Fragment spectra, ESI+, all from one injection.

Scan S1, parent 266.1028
84.0445 79 C4H6NO+
91.0537 100 C7H7+ benzyl/tropylium
92.0573 5
102.0546 30 C4H8NO2+
130.0494 89 C5H8NO3+
131.0626 5
131.0837 5
144.9922 10
148.0596 15 C5H10NO4+
175.1141 5
Annotation: [M+H]+ of N-Phenylacetylglutamic acid (C13H15NO5); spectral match. O=C(O)CCC(NC(=O)Cc1ccccc1)C(=O)O Isomers are not excluded. Belongs to Organic acids and derivatives / Carboxylic acids and derivatives. Elutes at 165 s.

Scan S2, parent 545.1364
130.0496 100 C5H8NO3+
136.0763 12 C8H10NO+
177.0311 23
178.0002 20
188.0697 17 C11H10NO2+
195.0248 11
199.0716 25 C8H11N2O4+
265.1176 11 C13H17N2O4+
298.0531 25
317.1115 19
Annotation: Likely formula C21H28N4O9S2 ([M+H]+, ion C21H29N4O9S2+). Likely class: Carboxylic acids and derivatives. (p = 0.98). Elutes at 133 s.
Ranked candidates for C21H28N4O9S2 [M+H]+: NC(CSSCC(NC(=O)CCC(NC(=O)Cc1ccccc1)C(=O)O)C(=O)NCC(=O)O)C(=O)O (in silico), p=0.20; none of these, p=0.80

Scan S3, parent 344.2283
89.0597 100 C4H9O2+
90.0632 3
133.0854 67 C6H13O3+
134.0886 3
177.1119 17 C8H17O4+
239.1485 3
283.1749 3
327.1989 9
Annotation: Best structure, with high confidence: heptaethylene glycol, OCCOCCOCCOCCOCCOCCOCCO (C14H30O8, [M+NH4]+). Likely class: Organooxygen compounds. (p = 0.96). Elutes at 158 s.
Ranked candidates for C14H30O8 [M+NH4]+: heptaethylene glycol, OCCOCCOCCOCCOCCOCCOCCO, p=0.96; none of these, p=0.04

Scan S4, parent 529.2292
84.0443 4
129.0654 13 C5H9N2O2+
130.0495 100 C5H8NO3+
131.0526 6
136.0754 14 C8H10NO+
147.0761 16 C5H11N2O3+
247.1076 6 C13H15N2O3+
248.0917 9 C13H14NO4+
265.1179 43 C13H17N2O4+
266.1210 7
Annotation: The ion is C26H33N4O8+. Likely class: Carboxylic acids and derivatives. (p = 1.00). Elutes at 122 s.
Ranked candidates for C13H16N2O4 [2M+H]+: Phenylacetylglutamine, NC(=O)CCC(NC(=O)Cc1ccccc1)C(=O)O, p=0.30; none of these, p=0.70

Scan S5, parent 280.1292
119.0601 29 C7H7N2+
134.0604 9 C8H8NO+
149.0705 54 C8H9N2O+
150.0539 21 C8H8NO2+
152.0707 15 C8H10NO2+
154.0861 11 C8H12NO2+
165.0657 100 C8H9N2O2+
166.0677 10
236.1379 8 C12H18N3O2+
280.1295 23 precursor
Annotation: The ion is C13H18N3O4+. (p = 0.93). Elutes at 149 s.
Ranked candidates for C13H17N3O4 [M+H]+: Cc1ncc(CO)c(C=NN2CCCC2C(=O)O)c1O (in silico), p=0.12; none of these, p=0.88

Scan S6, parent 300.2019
89.0599 100 C4H9O2+
90.0618 3
133.0855 57 C6H13O3+
134.0899 5
138.0558 4
170.0272 3
177.1127 19
195.1238 3
239.1475 7 C10H23O6+
283.1752 9 C12H27O7+
Annotation: Best structure, with high confidence: Hexaethylene glycol, OCCOCCOCCOCCOCCOCCO (C12H26O7, [M+NH4]+). Likely class: Organooxygen compounds. (p = 0.93). Elutes at 135 s.
Ranked candidates for C12H26O7 [M+NH4]+: Hexaethylene glycol, OCCOCCOCCOCCOCCOCCO, p=0.93; none of these, p=0.07

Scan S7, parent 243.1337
84.0435 20 C4H6NO+
84.0804 3
85.0285 100 C4H5O2+
86.0325 3
91.0539 3
130.0493 49 C5H8NO3+
131.0542 3
144.1009 13 C7H14NO2+
147.0757 3
187.0961 7 C9H15O4+
Annotation: Likely formula C11H18N2O4 ([M+H]+, ion C11H19N2O4+). Likely class: Carboxylic acids and derivatives. (p = 0.90). Elutes at 119 s.
Ranked candidates for C11H18N2O4 [M+H]+: 5-amino-2-(hex-2-enoylamino)-5-oxopentanoic acid, CCCC=CC(=O)NC(CCC(N)=O)C(=O)O (in silico), p=0.19; none of these, p=0.81

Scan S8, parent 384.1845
143.0852 36 C11H11+
197.1327 39 C15H17+
199.1483 100 C15H19+
213.1636 43 C16H21+
225.1648 28
251.1795 72
268.2061 39
269.1901 30
286.2174 77
384.1813 44 precursor
Annotation: The ion is C19H30NO5S+. Likely class: Steroids and steroid derivatives. (p = 0.93). Elutes at 164 s.

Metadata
Species: Homo sapiens
Mass spectrometer: maXis
Study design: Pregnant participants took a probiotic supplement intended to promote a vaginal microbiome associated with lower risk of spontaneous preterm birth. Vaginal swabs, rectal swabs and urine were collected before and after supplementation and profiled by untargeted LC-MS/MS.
Run details: clinical group: pregnant; treatment: before probiotic supplement; method: C18 RP-UHPLC, positive, Bruker maXis Impact; material: urine
Project: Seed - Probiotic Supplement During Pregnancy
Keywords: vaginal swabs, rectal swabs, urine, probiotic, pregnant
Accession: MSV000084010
